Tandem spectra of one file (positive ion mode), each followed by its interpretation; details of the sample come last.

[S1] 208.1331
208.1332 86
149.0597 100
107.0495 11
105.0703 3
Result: The ion is C12H18NO2+. Eluted at 0.6 min.
Chance of each structure: C[N+](C)(C)Cc1ccc(CC(=O)O)cc1 as [M]+ (in silico) (0.10) | Phenylalanine betaine, C[N+](C)(C)C(Cc1ccccc1)C(=O)[O-] as [M]+ (0.05) | none of these (0.85)
Fragment ions: 208.1332: precursor | 149.0597: C9H9O2+ (C3H9N lost) | 107.0495: C7H7O+

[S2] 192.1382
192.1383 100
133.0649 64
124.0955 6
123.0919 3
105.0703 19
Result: The ion is C12H18NO+. Eluted at 0.7 min.
Chance of each structure for C12H18NO [M]+: trimethyl-[2-(4-methylphenyl)-2-oxoethyl]azanium, Cc1ccc(C(=O)C[N+](C)(C)C)cc1 (0.22) | none of these (0.78)
Fragment ions: 192.1383: precursor | 133.0649: C9H9O+ (C3H9N lost) | 105.0703: C8H9+ (C4H9NO lost)

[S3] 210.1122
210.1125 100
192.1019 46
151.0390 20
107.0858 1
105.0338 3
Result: The ion is C11H16NO3+. Eluted at 0.7 min.
Fragment ions: 210.1125: precursor | 192.1019: C11H14NO2+ (H2O lost) | 151.0390: C8H7O3+ (C3H9N lost) | 105.0338: C7H5O+

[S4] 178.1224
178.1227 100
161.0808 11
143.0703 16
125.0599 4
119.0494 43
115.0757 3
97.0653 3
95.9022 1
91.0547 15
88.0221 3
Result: The ion is C11H16NO+. Eluted at 0.8 min.
Fragment ions: 178.1227: precursor | 119.0494: C8H7O+ (C3H9N lost) | 97.0653: C6H9O+ (C5H7N lost) | 91.0547: C7H7+ (C4H9NO lost)

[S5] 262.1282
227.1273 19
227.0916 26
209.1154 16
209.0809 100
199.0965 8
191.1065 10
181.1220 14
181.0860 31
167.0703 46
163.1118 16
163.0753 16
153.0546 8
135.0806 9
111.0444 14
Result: C11H20NO6+; most likely C11H16O6 as [M+NH4]+. No structure assigned. Eluted at 0.8 min.
Fragment ions: 227.0916: C11H15O5+ (H2O + NH3 lost) | 209.0809: C11H13O4+ (2 H2O + NH3 lost) | 199.0965: C10H15O4+ (CH5NO2 lost) | 181.0860: C10H13O3+ (CH7NO3 lost) | 167.0703: C9H11O3+ (C2H9NO3 lost) | 163.0753: C10H11O2+ (CH9NO4 lost) | 153.0546: C8H9O3+ | 135.0806: C9H11O+ | 111.0444: C6H7O2+

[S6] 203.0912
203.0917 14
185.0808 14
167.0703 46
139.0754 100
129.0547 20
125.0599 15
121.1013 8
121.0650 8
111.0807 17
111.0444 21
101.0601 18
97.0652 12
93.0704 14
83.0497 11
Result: The ion is C9H15O5+. Eluted at 0.8 min.
Fragment ions: 203.0917: precursor | 185.0808: C9H13O4+ (H2O lost) | 167.0703: C9H11O3+ (2 H2O lost) | 139.0754: C8H11O2+ (CH2O2 + H2O lost) | 129.0547: C6H9O3+ (C3H6O2 lost) | 125.0599: C7H9O2+ (C2H6O3 lost) | 121.0650: C8H9O+ (CH6O4 lost) | 111.0807: C7H11O+ (C2H4O4 lost) | 111.0444: C6H7O2+ (C3H8O3 lost) | 101.0601: C5H9O2+ | 97.0652: C6H9O+ | 93.0704: C7H9+ | 83.0497: C5H7O+

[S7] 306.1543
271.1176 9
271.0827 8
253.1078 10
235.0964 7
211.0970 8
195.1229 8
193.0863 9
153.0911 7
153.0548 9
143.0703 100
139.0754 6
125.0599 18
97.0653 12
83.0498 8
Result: C13H24NO7+; most likely C13H20O7 as [M+NH4]+. No structure assigned. Eluted at 0.8 min.
Chance of each structure for C13H20O7 [M+NH4]+: O=C(O)CCCCCC(=O)OC(=O)CCCCC(=O)O (in silico) (0.19) | 8-(4-carboxybutanoyloxy)-8-oxooctanoic acid, O=C(O)CCCCCCC(=O)OC(=O)CCCC(=O)O (0.04) | none of these (0.77)
Fragment ions: 271.1176: C13H19O6+ (H2O + NH3 lost) | 253.1078: C13H17O5+ (2 H2O + NH3 lost) | 235.0964: C13H15O4+ (H9NO3 lost) | 211.0970: C11H15O4+ (C2H9NO3 lost) | 195.1229: C8H19O5+ | 193.0863: C11H13O3+ | 153.0911: C9H13O2+ | 153.0548: C8H9O3+ | 143.0703: C7H11O3+ | 139.0754: C8H11O2+ | 125.0599: C7H9O2+ | 97.0653: C6H9O+ | 83.0498: C5H7O+

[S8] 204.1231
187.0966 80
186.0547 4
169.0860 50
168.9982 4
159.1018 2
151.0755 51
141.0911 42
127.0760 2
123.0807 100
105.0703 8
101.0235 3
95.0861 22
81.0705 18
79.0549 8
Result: The ion is C9H18NO4+. Eluted at 0.9 min.
Fragment ions: 187.0966: C9H15O4+ (NH3 lost) | 169.0860: C9H13O3+ (H2O + NH3 lost) | 151.0755: C9H11O2+ (2 H2O + NH3 lost) | 141.0911: C8H13O2+ (CH5NO2 lost) | 123.0807: C8H11O+ (CH7NO3 lost) | 105.0703: C8H9+ (CH9NO4 lost) | 95.0861: C7H11+ | 81.0705: C6H9+ | 79.0549: C6H7+

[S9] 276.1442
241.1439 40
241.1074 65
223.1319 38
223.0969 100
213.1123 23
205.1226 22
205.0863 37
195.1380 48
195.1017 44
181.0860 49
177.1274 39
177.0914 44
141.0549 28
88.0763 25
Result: The ion is C12H22NO6+. Eluted at 0.9 min.
Fragment ions: 241.1074: C12H17O5+ (H2O + NH3 lost) | 223.0969: C12H15O4+ (2 H2O + NH3 lost) | 213.1123: C11H17O4+ (CH5NO2 lost) | 205.0863: C12H13O3+ (H9NO3 lost) | 195.1017: C11H15O3+ (CH7NO3 lost) | 181.0860: C10H13O3+ (C2H9NO3 lost) | 177.0914: C11H13O2+ (CH9NO4 lost) | 141.0549: C7H9O3+

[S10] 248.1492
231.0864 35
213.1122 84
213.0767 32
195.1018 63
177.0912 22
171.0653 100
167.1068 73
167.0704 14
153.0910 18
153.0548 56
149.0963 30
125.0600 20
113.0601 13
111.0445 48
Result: C11H22NO5+; most likely C11H18O5 as [M+NH4]+. No structure assigned. Eluted at 0.9 min.
Fragment ions: 213.1122: C11H17O4+ (H2O + NH3 lost) | 195.1018: C11H15O3+ (2 H2O + NH3 lost) | 177.0912: C11H13O2+ (H9NO3 lost) | 171.0653: C8H11O4+ (C3H11NO lost) | 167.1068: C10H15O2+ (CH7NO3 lost) | 167.0704: C9H11O3+ (C2H11NO2 lost) | 153.0910: C9H13O2+ (C2H9NO3 lost) | 153.0548: C8H9O3+ (C3H13NO2 lost) | 149.0963: C10H13O+ (CH9NO4 lost) | 125.0600: C7H9O2+ | 113.0601: C6H9O2+ | 111.0445: C6H7O2+

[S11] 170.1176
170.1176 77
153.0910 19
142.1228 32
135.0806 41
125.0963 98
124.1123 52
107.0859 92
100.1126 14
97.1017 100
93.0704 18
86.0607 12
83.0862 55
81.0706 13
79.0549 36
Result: The ion is C9H16NO2+. Eluted at 0.9 min.
Fragment ions: 170.1176: precursor | 153.0910: C9H13O2+ (NH3 lost) | 142.1228: C8H16NO+ (CO lost) | 135.0806: C9H11O+ (H2O + NH3 lost) | 125.0963: C8H13O+ (CH3NO lost) | 124.1123: C8H14N+ (CH2O2 lost) | 107.0859: C8H11+ (CH5NO2 lost) | 100.1126: C6H14N+ (C3H2O2 lost) | 97.1017: C7H13+ (C2H3NO2 lost) | 93.0704: C7H9+ (C2H7NO2 lost) | 86.0607: C4H8NO+ (C5H8O lost) | 83.0862: C6H11+ (C3H5NO2 lost) | 81.0706: C6H9+ (C3H7NO2 lost) | 79.0549: C6H7+ (C3H9NO2 lost)

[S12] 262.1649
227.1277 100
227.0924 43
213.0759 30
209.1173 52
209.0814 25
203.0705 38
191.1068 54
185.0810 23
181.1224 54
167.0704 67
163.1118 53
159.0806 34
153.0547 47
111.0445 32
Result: The ion is C12H24NO5+. Eluted at 0.9 min.
Fragment ions: 227.1277: C12H19O4+ (H2O + NH3 lost) | 209.1173: C12H17O3+ (2 H2O + NH3 lost) | 191.1068: C12H15O2+ (H9NO3 lost) | 185.0810: C9H13O4+ (C3H11NO lost) | 181.1224: C11H17O2+ (CH7NO3 lost) | 167.0704: C9H11O3+ (C3H13NO2 lost) | 163.1118: C11H15O+ (CH9NO4 lost) | 159.0806: C11H11O+ | 111.0445: C6H7O2+

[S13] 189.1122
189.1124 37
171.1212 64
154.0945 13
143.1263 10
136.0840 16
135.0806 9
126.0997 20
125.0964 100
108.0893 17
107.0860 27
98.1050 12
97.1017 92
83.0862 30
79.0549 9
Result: The ion is C9H17O4+. Class: Fatty Acyls. Eluted at 0.9 min.
Fragment ions: 189.1124: precursor | 135.0806: C9H11O+ (3 H2O lost) | 125.0964: C8H13O+ (CH2O2 + H2O lost) | 107.0860: C8H11+ (CH6O4 lost) | 97.1017: C7H13+ (C2H4O4 lost) | 83.0862: C6H11+ | 79.0549: C6H7+

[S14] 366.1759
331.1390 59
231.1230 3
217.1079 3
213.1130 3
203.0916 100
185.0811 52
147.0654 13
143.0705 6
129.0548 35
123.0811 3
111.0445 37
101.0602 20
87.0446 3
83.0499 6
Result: C15H28NO9+; most likely C15H24O9 as [M+NH4]+. No structure assigned. Eluted at 0.9 min.
Chance of each structure for C15H24O9 [M+NH4]+: O=C(O)CCCCC(=O)OCC(CO)OC(=O)CCCCC(=O)O (0.30) | O=C(O)CCCCC(=O)OCC(O)COC(=O)CCCCC(=O)O (in silico) (0.10) | none of these (0.60)
Fragment ions: 331.1390: C15H23O8+ (H2O + NH3 lost) | 203.0916: C9H15O5+ | 185.0811: C9H13O4+ | 147.0654: C6H11O4+ | 143.0705: C7H11O3+ | 129.0548: C6H9O3+ | 111.0445: C6H7O2+ | 101.0602: C5H9O2+ | 83.0499: C5H7O+

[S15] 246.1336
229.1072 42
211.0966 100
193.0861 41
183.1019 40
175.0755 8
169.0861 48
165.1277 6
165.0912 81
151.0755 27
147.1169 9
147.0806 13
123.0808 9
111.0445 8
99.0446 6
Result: C11H20NO5+; most likely C11H16O5 as [M+NH4]+. No structure assigned. Eluted at 0.9 min.
Fragment ions: 229.1072: C11H17O5+ (NH3 lost) | 211.0966: C11H15O4+ (H2O + NH3 lost) | 193.0861: C11H13O3+ (2 H2O + NH3 lost) | 183.1019: C10H15O3+ (CH5NO2 lost) | 175.0755: C11H11O2+ (H9NO3 lost) | 169.0861: C9H13O3+ (C2H7NO2 lost) | 165.0912: C10H13O2+ (CH7NO3 lost) | 151.0755: C9H11O2+ (C2H9NO3 lost) | 147.0806: C10H11O+ (CH9NO4 lost) | 123.0808: C8H11O+ | 111.0445: C6H7O2+ | 99.0446: C5H7O2+

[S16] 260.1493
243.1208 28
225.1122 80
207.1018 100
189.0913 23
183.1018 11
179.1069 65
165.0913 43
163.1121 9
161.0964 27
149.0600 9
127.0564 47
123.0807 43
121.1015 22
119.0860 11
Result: The ion is C12H22NO5+. Eluted at 1.0 min.
Fragment ions: 225.1122: C12H17O4+ (H2O + NH3 lost) | 207.1018: C12H15O3+ (2 H2O + NH3 lost) | 189.0913: C12H13O2+ (H9NO3 lost) | 183.1018: C10H15O3+ (C2H7NO2 lost) | 179.1069: C11H15O2+ (CH7NO3 lost) | 165.0913: C10H13O2+ (C2H9NO3 lost) | 163.1121: C11H15O+ (CH7NO4 lost) | 161.0964: C11H13O+ (CH9NO4 lost) | 149.0600: C9H9O2+ | 123.0807: C8H11O+ | 121.1015: C9H13+ | 119.0860: C9H11+

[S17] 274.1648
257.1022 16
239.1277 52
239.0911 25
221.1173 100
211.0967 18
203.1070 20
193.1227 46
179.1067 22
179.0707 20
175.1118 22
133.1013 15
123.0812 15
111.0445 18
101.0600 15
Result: C13H24NO5+; most likely C13H20O5 as [M+NH4]+. No structure assigned. Eluted at 1.0 min.
Fragment ions: 239.1277: C13H19O4+ (H2O + NH3 lost) | 221.1173: C13H17O3+ (2 H2O + NH3 lost) | 211.0967: C11H15O4+ (C2H9NO lost) | 203.1070: C13H15O2+ (H9NO3 lost) | 193.1227: C12H17O2+ (CH7NO3 lost) | 179.1067: C11H15O2+ (C2H9NO3 lost) | 179.0707: C10H11O3+ (C3H13NO2 lost) | 175.1118: C12H15O+ (CH9NO4 lost) | 133.1013: C10H13+ | 123.0812: C8H11O+ | 111.0445: C6H7O2+ | 101.0600: C5H9O2+

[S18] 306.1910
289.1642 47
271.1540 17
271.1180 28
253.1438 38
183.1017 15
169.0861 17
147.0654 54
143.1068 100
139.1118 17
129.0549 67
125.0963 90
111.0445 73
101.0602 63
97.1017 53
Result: The ion is C14H28NO6+. Eluted at 1.0 min.
Fragment ions: 271.1540: C14H23O5+ (H2O + NH3 lost) | 253.1438: C14H21O4+ (2 H2O + NH3 lost) | 147.0654: C6H11O4+ | 143.1068: C8H15O2+ | 139.1118: C9H15O+ | 129.0549: C6H9O3+ | 125.0963: C8H13O+ | 111.0445: C6H7O2+ | 101.0602: C5H9O2+ | 97.1017: C7H13+

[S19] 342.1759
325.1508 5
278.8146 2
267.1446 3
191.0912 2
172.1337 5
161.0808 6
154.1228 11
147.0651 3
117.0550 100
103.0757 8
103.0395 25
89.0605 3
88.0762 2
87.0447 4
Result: The ion is C13H28NO9+. Class: Carboxylic acids and derivatives. Eluted at 1.0 min.
Fragment ions: 325.1508: C13H25O9+ (NH3 lost) | 172.1337: C9H18NO2+ | 161.0808: C7H13O4+ | 154.1228: C9H16NO+ | 117.0550: C5H9O3+ | 103.0757: C5H11O2+ | 103.0395: C4H7O3+

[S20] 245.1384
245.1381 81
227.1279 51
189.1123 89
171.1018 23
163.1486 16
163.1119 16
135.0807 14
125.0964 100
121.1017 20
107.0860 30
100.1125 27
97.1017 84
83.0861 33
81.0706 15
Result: The ion is C12H21O5+. Eluted at 1.0 min.
Fragment ions: 245.1381: precursor | 227.1279: C12H19O4+ (H2O lost) | 189.1123: C9H17O4+ (C3H4O lost) | 171.1018: C9H15O3+ (C3H6O2 lost) | 163.1119: C11H15O+ (CH6O4 lost) | 135.0807: C9H11O+ | 125.0964: C8H13O+ | 121.1017: C9H13+ | 107.0860: C8H11+ | 97.1017: C7H13+ | 83.0861: C6H11+ | 81.0706: C6H9+

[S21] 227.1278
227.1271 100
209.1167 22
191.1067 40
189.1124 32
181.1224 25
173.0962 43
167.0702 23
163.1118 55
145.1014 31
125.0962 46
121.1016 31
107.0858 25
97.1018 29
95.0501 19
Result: The ion is C12H19O4+. May be an in-source fragment of S20. Eluted at 1.0 min.
Fragment ions: 227.1271: precursor | 191.1067: C12H15O2+ (2 H2O lost) | 189.1124: C9H17O4+ (C3H2 lost) | 181.1224: C11H17O2+ (CH2O2 lost) | 173.0962: C12H13O+ (3 H2O lost) | 167.0702: C9H11O3+ (C3H8O lost) | 163.1118: C11H15O+ (CH2O2 + H2O lost) | 145.1014: C11H13+ (CH6O4 lost) | 125.0962: C8H13O+ | 121.1016: C9H13+ | 107.0858: C8H11+ | 97.1018: C7H13+ | 95.0501: C6H7O+

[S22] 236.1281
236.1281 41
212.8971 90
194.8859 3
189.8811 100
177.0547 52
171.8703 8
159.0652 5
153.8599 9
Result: No confident match or formula. Eluted at 1.1 min.

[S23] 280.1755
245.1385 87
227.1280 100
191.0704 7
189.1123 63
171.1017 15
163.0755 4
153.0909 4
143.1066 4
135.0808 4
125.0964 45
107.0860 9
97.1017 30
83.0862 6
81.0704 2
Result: C12H26NO6+; most likely C12H22O6 as [M+NH4]+. No structure assigned. Eluted at 1.1 min.
Fragment ions: 245.1385: C12H21O5+ (H2O + NH3 lost) | 227.1280: C12H19O4+ (2 H2O + NH3 lost) | 189.1123: C9H17O4+ (C3H9NO2 lost) | 171.1017: C9H15O3+ | 153.0909: C9H13O2+ | 143.1066: C8H15O2+ | 125.0964: C8H13O+ | 107.0860: C8H11+ | 97.1017: C7H13+ | 83.0862: C6H11+

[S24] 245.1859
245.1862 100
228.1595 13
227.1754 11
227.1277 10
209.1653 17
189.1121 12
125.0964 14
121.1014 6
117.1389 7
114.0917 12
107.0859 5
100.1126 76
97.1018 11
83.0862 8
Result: C12H25N2O3+; most likely C12H24N2O3 as [M+H]+. No structure assigned. Eluted at 1.1 min.
Chance of each structure for C12H24N2O3 [M+H]+: 6-(6-aminohexylamino)-6-oxohexanoic acid, NCCCCCCNC(=O)CCCCC(=O)O (in silico) (0.09) | N-(6-aminohexanoyl)-6-aminohexanoic acid, NCCCCCC(=O)NCCCCCC(=O)O (0.04) | none of these (0.87)
Fragment ions: 245.1862: precursor | 228.1595: C12H22NO3+ (NH3 lost) | 227.1754: C12H23N2O2+ (H2O lost) | 209.1653: C12H21N2O+ (2 H2O lost) | 125.0964: C8H13O+ | 121.1014: C9H13+ | 117.1389: C6H17N2+ | 114.0917: C6H12NO+ | 107.0859: C8H11+ | 100.1126: C6H14N+ | 97.1018: C7H13+ | 83.0862: C6H11+

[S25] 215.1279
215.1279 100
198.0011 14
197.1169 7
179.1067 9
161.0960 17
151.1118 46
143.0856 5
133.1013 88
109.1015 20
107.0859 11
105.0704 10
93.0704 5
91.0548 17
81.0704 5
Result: The ion is C11H19O4+. Eluted at 1.2 min.
Fragment ions: 215.1279: precursor | 197.1169: C11H17O3+ (H2O lost) | 179.1067: C11H15O2+ (2 H2O lost) | 161.0960: C11H13O+ (3 H2O lost) | 151.1118: C10H15O+ (CH2O2 + H2O lost) | 143.0856: C11H11+ (H8O4 lost) | 133.1013: C10H13+ (CH6O4 lost) | 109.1015: C8H13+ | 107.0859: C8H11+ | 105.0704: C8H9+ | 93.0704: C7H9+ | 91.0548: C7H7+ | 81.0704: C6H9+

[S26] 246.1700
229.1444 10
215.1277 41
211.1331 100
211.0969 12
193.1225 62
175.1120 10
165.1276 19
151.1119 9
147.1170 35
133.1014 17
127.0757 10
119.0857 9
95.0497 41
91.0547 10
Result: C12H24NO4+; most likely C12H20O4 as [M+NH4]+. No structure assigned. Eluted at 1.2 min.
Fragment ions: 229.1444: C12H21O4+ (NH3 lost) | 215.1277: C11H19O4+ (CH5N lost) | 211.1331: C12H19O3+ (H2O + NH3 lost) | 193.1225: C12H17O2+ (2 H2O + NH3 lost) | 175.1120: C12H15O+ (H9NO3 lost) | 165.1276: C11H17O+ (CH7NO3 lost) | 151.1119: C10H15O+ (C2H9NO3 lost) | 147.1170: C11H15+ (CH9NO4 lost) | 133.1014: C10H13+ | 127.0757: C7H11O2+ | 119.0857: C9H11+ | 95.0497: C6H7O+ | 91.0547: C7H7+

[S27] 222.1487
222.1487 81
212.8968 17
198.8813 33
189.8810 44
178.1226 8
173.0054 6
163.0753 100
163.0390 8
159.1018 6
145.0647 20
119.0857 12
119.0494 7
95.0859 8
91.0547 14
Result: The ion is C13H20NO2+. Eluted at 1.3 min.
Fragment ions: 222.1487: precursor | 178.1226: C11H16NO+ (C2H4O lost) | 163.0753: C10H11O2+ (C3H9N lost) | 145.0647: C10H9O+ (C3H11NO lost) | 119.0857: C9H11+ | 119.0494: C8H7O+ | 95.0859: C7H11+ | 91.0547: C7H7+

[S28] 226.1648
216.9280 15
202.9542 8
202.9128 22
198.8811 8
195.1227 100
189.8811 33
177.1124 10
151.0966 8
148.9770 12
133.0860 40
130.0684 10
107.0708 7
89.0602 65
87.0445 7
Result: C9H24NO5+; most likely C9H20O5 as [M+NH4]+. No structure assigned. Class: Organooxygen compounds. Eluted at 1.5 min.
Chance of each structure for C9H20O5 [M+NH4]+: COCCOCCOCCOCCO (0.38) | none of these (0.62)
Fragment ions: 195.1227: C8H19O5+ (CH5N lost) | 177.1124: C8H17O4+ (CH7NO lost) | 151.0966: C6H15O4+ (C3H9NO lost) | 133.0860: C6H13O3+ (C3H11NO2 lost) | 107.0708: C4H11O3+ | 89.0602: C4H9O2+ | 87.0445: C4H7O2+

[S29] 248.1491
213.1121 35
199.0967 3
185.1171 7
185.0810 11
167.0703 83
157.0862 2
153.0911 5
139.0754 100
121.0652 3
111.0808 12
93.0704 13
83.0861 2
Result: C11H22NO5+; most likely C11H18O5 as [M+NH4]+. No structure assigned. Class: Keto acids and derivatives. Eluted at 1.5 min.
Fragment ions: 213.1121: C11H17O4+ (H2O + NH3 lost) | 185.1171: C10H17O3+ (CH5NO2 lost) | 185.0810: C9H13O4+ (C2H9NO lost) | 167.0703: C9H11O3+ (C2H11NO2 lost) | 153.0911: C9H13O2+ (C2H9NO3 lost) | 139.0754: C8H11O2+ | 111.0808: C7H11O+ | 93.0704: C7H9+

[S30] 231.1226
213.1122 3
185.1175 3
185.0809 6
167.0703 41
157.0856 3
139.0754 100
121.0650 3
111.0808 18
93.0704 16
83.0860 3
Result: C11H19O5+; most likely C11H18O5 as [M+H]+. No structure assigned. Eluted at 1.5 min.
Fragment ions: 185.0809: C9H13O4+ (C2H6O lost) | 167.0703: C9H11O3+ (C2H8O2 lost) | 139.0754: C8H11O2+ (C3H8O3 lost) | 111.0808: C7H11O+ | 93.0704: C7H9+

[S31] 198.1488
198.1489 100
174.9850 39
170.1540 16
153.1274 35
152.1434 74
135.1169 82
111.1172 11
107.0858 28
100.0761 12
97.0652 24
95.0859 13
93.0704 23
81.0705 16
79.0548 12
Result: The ion is C11H20NO2+. Eluted at 1.6 min.
Fragment ions: 198.1489: precursor | 170.1540: C10H20NO+ (CO lost) | 153.1274: C10H17O+ (CH3NO lost) | 152.1434: C10H18N+ (CH2O2 lost) | 135.1169: C10H15+ (CH5NO2 lost) | 111.1172: C8H15+ (C3H5NO2 lost) | 107.0858: C8H11+ (C3H9NO2 lost) | 100.0761: C5H10NO+ (C6H10O lost) | 97.0652: C6H9O+ | 95.0859: C7H11+ | 93.0704: C7H9+ | 81.0705: C6H9+ | 79.0548: C6H7+

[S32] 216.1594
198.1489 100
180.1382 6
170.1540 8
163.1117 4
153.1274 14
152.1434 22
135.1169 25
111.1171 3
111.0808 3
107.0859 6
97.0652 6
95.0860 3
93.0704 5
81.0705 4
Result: C11H22NO3+; most likely C11H21NO3 as [M+H]+. No structure assigned. Eluted at 1.6 min.
Chance of each structure for C11H21NO3 [M+H]+: 11-amino-11-oxoundecanoic acid, NC(=O)CCCCCCCCCC(=O)O (in silico) (0.19) | 11-amino-2-oxoundecanoic acid, NCCCCCCCCCC(=O)C(=O)O (0.03) | none of these (0.78)
Fragment ions: 198.1489: C11H20NO2+ (H2O lost) | 180.1382: C11H18NO+ (2 H2O lost) | 170.1540: C10H20NO+ (CH2O2 lost) | 163.1117: C11H15O+ (2 H2O + NH3 lost) | 153.1274: C10H17O+ (CH5NO2 lost) | 152.1434: C10H18N+ (CH2O2 + H2O lost) | 135.1169: C10H15+ (CH7NO3 lost) | 107.0859: C8H11+ | 97.0652: C6H9O+ | 93.0704: C7H9+

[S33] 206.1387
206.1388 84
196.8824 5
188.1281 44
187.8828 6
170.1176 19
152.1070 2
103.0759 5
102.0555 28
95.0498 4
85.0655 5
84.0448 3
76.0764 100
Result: Putatively Dexpanthenol (C9H19NO4, [M+H]+): CC(C)(CO)C(O)C(=O)NCCCO. (Lipids and lipid-like molecules / Fatty Acyls). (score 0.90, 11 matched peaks). Eluted at 1.7 min.
Fragment ions: 206.1388: precursor | 188.1281: C9H18NO3+ (H2O lost) | 170.1176: C9H16NO2+ (2 H2O lost) | 152.1070: C9H14NO+ (3 H2O lost) | 103.0759: C5H11O2+ from *C(O)C(C)(C)CO | 102.0555: C4H8NO2+ from *C(=O)NCCCO | 95.0498: C6H7O+ | 85.0655: C5H9O+ | 84.0448: C4H6NO+ | 76.0764: C3H10NO+

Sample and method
MS platform: Q Exactive
Run type: blank
Method: basic mobile phase
Title: 2D-DOM I
Repository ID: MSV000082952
